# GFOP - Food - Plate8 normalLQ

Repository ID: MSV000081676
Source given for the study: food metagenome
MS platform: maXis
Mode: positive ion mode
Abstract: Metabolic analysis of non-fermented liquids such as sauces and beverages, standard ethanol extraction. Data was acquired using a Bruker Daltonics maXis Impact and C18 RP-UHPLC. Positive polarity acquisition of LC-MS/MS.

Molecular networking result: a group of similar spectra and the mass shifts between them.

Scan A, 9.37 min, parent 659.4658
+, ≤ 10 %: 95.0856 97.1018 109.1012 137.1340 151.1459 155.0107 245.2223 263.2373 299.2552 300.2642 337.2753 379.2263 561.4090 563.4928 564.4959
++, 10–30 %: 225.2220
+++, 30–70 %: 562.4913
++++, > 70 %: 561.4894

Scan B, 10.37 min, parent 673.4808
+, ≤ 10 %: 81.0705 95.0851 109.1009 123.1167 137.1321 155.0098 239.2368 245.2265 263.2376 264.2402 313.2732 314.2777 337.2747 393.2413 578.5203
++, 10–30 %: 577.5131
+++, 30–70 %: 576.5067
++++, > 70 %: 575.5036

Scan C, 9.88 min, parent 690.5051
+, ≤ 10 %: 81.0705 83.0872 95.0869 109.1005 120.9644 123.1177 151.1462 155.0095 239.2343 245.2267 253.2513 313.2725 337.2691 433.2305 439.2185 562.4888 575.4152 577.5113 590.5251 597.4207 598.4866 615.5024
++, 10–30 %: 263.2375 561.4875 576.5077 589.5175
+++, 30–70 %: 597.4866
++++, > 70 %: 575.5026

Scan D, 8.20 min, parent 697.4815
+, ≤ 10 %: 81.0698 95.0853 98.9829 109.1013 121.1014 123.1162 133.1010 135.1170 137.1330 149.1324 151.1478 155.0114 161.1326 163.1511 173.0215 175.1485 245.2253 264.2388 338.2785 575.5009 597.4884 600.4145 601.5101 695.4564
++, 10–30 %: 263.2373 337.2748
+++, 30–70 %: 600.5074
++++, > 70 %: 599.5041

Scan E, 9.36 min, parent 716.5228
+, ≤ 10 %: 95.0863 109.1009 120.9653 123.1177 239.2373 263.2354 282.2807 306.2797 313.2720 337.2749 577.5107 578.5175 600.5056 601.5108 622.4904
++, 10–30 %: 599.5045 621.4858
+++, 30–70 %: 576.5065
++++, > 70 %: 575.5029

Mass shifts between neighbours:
D - B: 24.0007 (+C2)
B - A: 14.0151 (+CH2)
E - B: 43.0419 (+C2H5N)
C - B: 17.0242 (+H3N)

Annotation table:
D: Likely formula C39H69O8P ([M+H]+, ion C39H70O8P+). Likely class: Glycerophospholipids.
B: Likely formula C37H69O8P ([M+H]+, ion C37H70O8P+). Likely class: Glycerophospholipids.
A: Likely formula C36H67O8P ([M+H]+, ion C36H68O8P+). Likely class: Glycerophospholipids.
E: Peaks explained: 621.4858 C34H70O7P+, 306.2797 C20H36NO+. Fragments are those of a phosphatidylethanolamine. Mass fits PE 34:2, C39H74NO8P, as [M+H]+. Sum composition; the individual chains are not resolved.
C: The ion is C37H73NO8P+. Likely class: Glycerophospholipids.
